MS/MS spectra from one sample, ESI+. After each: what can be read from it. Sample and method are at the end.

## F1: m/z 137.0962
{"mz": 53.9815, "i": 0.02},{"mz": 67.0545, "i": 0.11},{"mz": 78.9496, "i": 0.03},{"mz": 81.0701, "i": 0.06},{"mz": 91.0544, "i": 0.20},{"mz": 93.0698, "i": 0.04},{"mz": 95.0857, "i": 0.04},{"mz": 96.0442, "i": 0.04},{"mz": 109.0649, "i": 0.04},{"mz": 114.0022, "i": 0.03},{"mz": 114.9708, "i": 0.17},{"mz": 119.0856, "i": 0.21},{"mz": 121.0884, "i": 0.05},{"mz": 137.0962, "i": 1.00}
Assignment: Composition C9H13O+; not identified further. Estimated probability 1.00. tR 2.8 min.
Fragment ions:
m/z 67.0545 C5H7+ (loss of C4H6O)
m/z 81.0701 C6H9+ (loss of C3H4O)
m/z 91.0544 C7H7+ (loss of C2H6O)
m/z 93.0698 C7H9+ (loss of C2H4O)
m/z 95.0857 C7H11+ (loss of C2H2O)
m/z 109.0649 C7H9O+ (loss of C2H4)
m/z 119.0856 C9H11+ (loss of H2O)
m/z 137.0962 precursor

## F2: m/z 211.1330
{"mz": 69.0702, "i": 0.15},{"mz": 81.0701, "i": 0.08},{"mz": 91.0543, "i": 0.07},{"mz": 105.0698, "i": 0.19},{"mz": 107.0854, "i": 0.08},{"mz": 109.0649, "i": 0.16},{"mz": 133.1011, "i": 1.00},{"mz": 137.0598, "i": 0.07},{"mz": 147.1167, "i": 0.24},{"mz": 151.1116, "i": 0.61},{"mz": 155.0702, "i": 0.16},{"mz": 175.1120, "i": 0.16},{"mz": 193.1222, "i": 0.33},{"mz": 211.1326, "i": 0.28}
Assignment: Jasmonic acid, C12H18O3, [M+H]+, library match (level 2). SMILES CCC=CCC1C(=O)CCC1CC(=O)O. Class: Lipids and lipid-like molecules > Fatty Acyls. tR 2.7 min.
Fragment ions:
m/z 69.0702 C5H9+
m/z 81.0701 C6H9+
m/z 91.0543 C7H7+
m/z 105.0698 C8H9+
m/z 107.0854 C8H11+
m/z 109.0649 C7H9O+
m/z 133.1011 C10H13+ (loss of C2H6O3)
m/z 137.0598 C8H9O2+ (loss of C4H10O)
m/z 147.1167 C11H15+ (loss of CH2O2 + H2O)
m/z 151.1116 C10H15O+ (loss of C2H4O2)
m/z 155.0702 C8H11O3+ (loss of C4H8)
m/z 175.1120 C12H15O+ (loss of 2 H2O)
m/z 193.1222 C12H17O2+ (loss of H2O)
m/z 211.1326 precursor

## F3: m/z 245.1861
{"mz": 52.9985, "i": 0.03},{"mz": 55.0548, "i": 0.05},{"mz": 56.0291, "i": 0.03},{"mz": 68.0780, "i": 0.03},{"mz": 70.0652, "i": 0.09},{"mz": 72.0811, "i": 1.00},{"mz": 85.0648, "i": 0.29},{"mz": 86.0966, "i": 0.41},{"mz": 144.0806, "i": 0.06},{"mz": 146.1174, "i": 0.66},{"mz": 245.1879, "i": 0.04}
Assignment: Ion C12H25N2O3+, likely [M+H]+ of C12H24N2O3; structure open. Class: Carboxylic acids and derivatives. Estimated probability 0.97. tR 2.7 min.
Fragment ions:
m/z 55.0548 C4H7+
m/z 70.0652 C4H8N+
m/z 72.0811 C4H10N+
m/z 85.0648 C5H9O+
m/z 86.0966 C5H12N+
m/z 146.1174 C7H16NO2+ (loss of C5H9NO)
m/z 245.1879 precursor

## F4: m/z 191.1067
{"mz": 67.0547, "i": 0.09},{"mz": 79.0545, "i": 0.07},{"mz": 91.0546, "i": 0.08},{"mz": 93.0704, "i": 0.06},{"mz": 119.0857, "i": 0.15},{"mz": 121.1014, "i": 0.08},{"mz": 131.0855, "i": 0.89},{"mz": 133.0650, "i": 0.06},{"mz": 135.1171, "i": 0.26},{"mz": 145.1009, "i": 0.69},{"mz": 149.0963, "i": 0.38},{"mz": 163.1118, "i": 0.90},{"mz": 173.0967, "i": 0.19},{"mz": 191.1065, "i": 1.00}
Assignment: Composition C12H15O2+; not identified further. May be an in-source fragment. Estimated probability 1.00. tR 2.7 min.
Fragment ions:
m/z 67.0547 C5H7+
m/z 79.0545 C6H7+
m/z 91.0546 C7H7+
m/z 93.0704 C7H9+ (loss of C5H6O2)
m/z 119.0857 C9H11+ (loss of C3H4O2)
m/z 121.1014 C9H13+ (loss of C3H2O2)
m/z 131.0855 C10H11+ (loss of C2H4O2)
m/z 133.0650 C9H9O+ (loss of C3H6O)
m/z 135.1171 C10H15+ (loss of C2O2)
m/z 145.1009 C11H13+ (loss of CH2O2)
m/z 149.0963 C10H13O+ (loss of C2H2O)
m/z 163.1118 C11H15O+ (loss of CO)
m/z 173.0967 C12H13O+ (loss of H2O)
m/z 191.1065 precursor

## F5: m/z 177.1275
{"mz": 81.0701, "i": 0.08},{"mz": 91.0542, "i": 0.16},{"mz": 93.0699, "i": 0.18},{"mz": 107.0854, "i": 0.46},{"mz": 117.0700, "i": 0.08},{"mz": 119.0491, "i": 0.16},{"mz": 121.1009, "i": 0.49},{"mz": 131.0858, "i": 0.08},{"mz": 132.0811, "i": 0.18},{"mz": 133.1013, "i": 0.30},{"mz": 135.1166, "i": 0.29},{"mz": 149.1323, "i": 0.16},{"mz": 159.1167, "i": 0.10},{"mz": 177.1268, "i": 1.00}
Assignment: Composition C12H17O+; not identified further. Estimated probability 1.00. tR 2.7 min.
Fragment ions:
m/z 81.0701 C6H9+ (loss of C6H8O)
m/z 91.0542 C7H7+ (loss of C5H10O)
m/z 93.0699 C7H9+ (loss of C5H8O)
m/z 107.0854 C8H11+ (loss of C4H6O)
m/z 117.0700 C9H9+ (loss of C3H8O)
m/z 119.0491 C8H7O+ (loss of C4H10)
m/z 121.1009 C9H13+ (loss of C3H4O)
m/z 131.0858 C10H11+ (loss of C2H6O)
m/z 133.1013 C10H13+ (loss of C2H4O)
m/z 135.1166 C10H15+ (loss of C2H2O)
m/z 149.1323 C11H17+ (loss of CO)
m/z 159.1167 C12H15+ (loss of H2O)
m/z 177.1268 precursor

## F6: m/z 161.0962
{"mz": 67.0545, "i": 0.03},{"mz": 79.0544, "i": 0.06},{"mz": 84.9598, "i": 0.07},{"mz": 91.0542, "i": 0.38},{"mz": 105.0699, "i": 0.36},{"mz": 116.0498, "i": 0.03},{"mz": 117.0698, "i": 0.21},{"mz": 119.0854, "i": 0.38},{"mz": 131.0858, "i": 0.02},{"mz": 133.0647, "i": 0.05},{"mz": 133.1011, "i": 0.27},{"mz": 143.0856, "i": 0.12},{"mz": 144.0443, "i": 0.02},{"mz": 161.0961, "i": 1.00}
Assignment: Composition C11H13O+; not identified further. Estimated probability 1.00. tR 2.7 min.
Fragment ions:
m/z 67.0545 C5H7+ (loss of C6H6O)
m/z 79.0544 C6H7+ (loss of C5H6O)
m/z 91.0542 C7H7+ (loss of C4H6O)
m/z 105.0699 C8H9+ (loss of C3H4O)
m/z 117.0698 C9H9+ (loss of C2H4O)
m/z 119.0854 C9H11+ (loss of C2H2O)
m/z 131.0858 C10H11+ (loss of CH2O)
m/z 133.0647 C9H9O+ (loss of C2H4)
m/z 133.1011 C10H13+ (loss of CO)
m/z 143.0856 C11H11+ (loss of H2O)
m/z 161.0961 precursor

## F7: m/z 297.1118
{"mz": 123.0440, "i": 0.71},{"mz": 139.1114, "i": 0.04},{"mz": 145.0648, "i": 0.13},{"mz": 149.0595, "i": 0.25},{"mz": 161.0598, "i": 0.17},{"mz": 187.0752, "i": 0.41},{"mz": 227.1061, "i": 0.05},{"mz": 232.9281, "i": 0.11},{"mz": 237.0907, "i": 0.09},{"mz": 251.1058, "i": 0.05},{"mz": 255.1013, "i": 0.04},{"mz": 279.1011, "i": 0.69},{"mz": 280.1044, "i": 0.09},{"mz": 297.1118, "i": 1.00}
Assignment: Composition C18H17O4+; not identified further. Estimated probability 1.00. tR 2.7 min.
Fragment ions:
m/z 123.0440 C7H7O2+
m/z 145.0648 C10H9O+
m/z 149.0595 C9H9O2+
m/z 161.0598 C10H9O2+
m/z 187.0752 C12H11O2+
m/z 227.1061 C15H15O2+ (loss of C3H2O2)
m/z 237.0907 C16H13O2+ (loss of C2H4O2)
m/z 251.1058 C17H15O2+ (loss of CH2O2)
m/z 255.1013 C16H15O3+ (loss of C2H2O)
m/z 279.1011 C18H15O3+ (loss of H2O)
m/z 297.1118 precursor

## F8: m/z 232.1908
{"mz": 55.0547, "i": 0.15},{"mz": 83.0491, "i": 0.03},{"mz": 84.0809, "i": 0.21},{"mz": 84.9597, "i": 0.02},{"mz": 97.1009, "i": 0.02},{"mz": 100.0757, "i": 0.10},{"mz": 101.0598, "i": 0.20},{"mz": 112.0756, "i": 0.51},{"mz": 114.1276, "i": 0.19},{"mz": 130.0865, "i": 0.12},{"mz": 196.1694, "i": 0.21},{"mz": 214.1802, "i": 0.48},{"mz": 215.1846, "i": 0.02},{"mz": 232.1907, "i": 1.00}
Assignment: Ion C12H26NO3+, likely [M+H]+ of C12H25NO3; structure open. Estimated probability 0.99. tR 2.7 min.
Fragment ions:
m/z 55.0547 C4H7+
m/z 83.0491 C5H7O+
m/z 84.0809 C5H10N+
m/z 97.1009 C7H13+
m/z 100.0757 C5H10NO+
m/z 101.0598 C5H9O2+
m/z 112.0756 C6H10NO+
m/z 114.1276 C7H16N+
m/z 130.0865 C6H12NO2+
m/z 196.1694 C12H22NO+ (loss of 2 H2O)
m/z 214.1802 C12H24NO2+ (loss of H2O)
m/z 232.1907 precursor

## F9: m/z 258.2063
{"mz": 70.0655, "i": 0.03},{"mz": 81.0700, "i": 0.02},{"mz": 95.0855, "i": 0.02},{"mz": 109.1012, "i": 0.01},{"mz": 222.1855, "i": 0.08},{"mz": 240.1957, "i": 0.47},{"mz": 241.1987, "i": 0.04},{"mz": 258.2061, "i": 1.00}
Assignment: Composition C14H28NO3+; not identified further. Estimated probability 1.00. tR 2.7 min.
Fragment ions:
m/z 70.0655 C4H8N+
m/z 95.0855 C7H11+
m/z 222.1855 C14H24NO+ (loss of 2 H2O)
m/z 240.1957 C14H26NO2+ (loss of H2O)
m/z 258.2061 precursor

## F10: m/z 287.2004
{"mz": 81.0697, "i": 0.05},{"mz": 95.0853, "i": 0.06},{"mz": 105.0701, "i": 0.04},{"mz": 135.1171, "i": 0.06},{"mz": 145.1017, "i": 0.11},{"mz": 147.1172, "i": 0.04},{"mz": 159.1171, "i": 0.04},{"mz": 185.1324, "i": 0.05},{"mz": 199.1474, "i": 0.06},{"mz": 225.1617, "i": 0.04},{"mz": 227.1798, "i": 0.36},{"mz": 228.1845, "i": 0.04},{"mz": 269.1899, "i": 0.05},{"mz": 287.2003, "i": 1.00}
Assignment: Composition C19H27O2+; not identified further. Estimated probability 0.99. tR 2.7 min.
Fragment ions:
m/z 81.0697 C6H9+
m/z 95.0853 C7H11+
m/z 105.0701 C8H9+
m/z 135.1171 C10H15+
m/z 145.1017 C11H13+
m/z 147.1172 C11H15+
m/z 159.1171 C12H15+
m/z 185.1324 C14H17+
m/z 199.1474 C15H19+ (loss of C4H8O2)
m/z 227.1798 C17H23+ (loss of C2H4O2)
m/z 269.1899 C19H25O+ (loss of H2O)
m/z 287.2003 precursor

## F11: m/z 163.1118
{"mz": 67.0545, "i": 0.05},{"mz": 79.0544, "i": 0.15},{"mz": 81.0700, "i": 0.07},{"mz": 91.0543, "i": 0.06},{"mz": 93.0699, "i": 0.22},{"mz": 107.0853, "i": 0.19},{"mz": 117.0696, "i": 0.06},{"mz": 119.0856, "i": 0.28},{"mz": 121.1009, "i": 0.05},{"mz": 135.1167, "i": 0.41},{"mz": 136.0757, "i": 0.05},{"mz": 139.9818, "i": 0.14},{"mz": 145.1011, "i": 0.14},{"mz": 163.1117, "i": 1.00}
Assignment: Composition C11H15O+; not identified further. Estimated probability 1.00. tR 2.7 min.
Fragment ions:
m/z 67.0545 C5H7+ (loss of C6H8O)
m/z 79.0544 C6H7+ (loss of C5H8O)
m/z 81.0700 C6H9+ (loss of C5H6O)
m/z 91.0543 C7H7+ (loss of C4H8O)
m/z 93.0699 C7H9+ (loss of C4H6O)
m/z 107.0853 C8H11+ (loss of C3H4O)
m/z 117.0696 C9H9+ (loss of C2H6O)
m/z 119.0856 C9H11+ (loss of C2H4O)
m/z 121.1009 C9H13+ (loss of C2H2O)
m/z 135.1167 C10H15+ (loss of CO)
m/z 145.1011 C11H13+ (loss of H2O)
m/z 163.1117 precursor

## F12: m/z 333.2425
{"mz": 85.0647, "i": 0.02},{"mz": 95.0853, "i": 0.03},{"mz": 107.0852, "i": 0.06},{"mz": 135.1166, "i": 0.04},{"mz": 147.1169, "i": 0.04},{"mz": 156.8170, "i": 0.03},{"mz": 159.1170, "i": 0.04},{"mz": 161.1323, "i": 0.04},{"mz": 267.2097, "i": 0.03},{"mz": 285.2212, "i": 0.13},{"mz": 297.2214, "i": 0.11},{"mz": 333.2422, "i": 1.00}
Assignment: Composition C21H33O3+; not identified further. Estimated probability 1.00. tR 2.8 min.
Fragment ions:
m/z 85.0647 C5H9O+
m/z 95.0853 C7H11+
m/z 107.0852 C8H11+
m/z 135.1166 C10H15+
m/z 147.1169 C11H15+
m/z 159.1170 C12H15+
m/z 161.1323 C12H17+
m/z 267.2097 C20H27+ (loss of CH6O3)
m/z 285.2212 C20H29O+ (loss of CH4O2)
m/z 297.2214 C21H29O+ (loss of 2 H2O)
m/z 333.2422 precursor

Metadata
Organism or sample type: Rattus
Instrument: Q Exactive
Preparation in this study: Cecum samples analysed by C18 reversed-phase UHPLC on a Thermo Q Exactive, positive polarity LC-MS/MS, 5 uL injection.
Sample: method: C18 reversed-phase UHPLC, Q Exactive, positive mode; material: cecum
Dataset: SEED - Rat Cecum
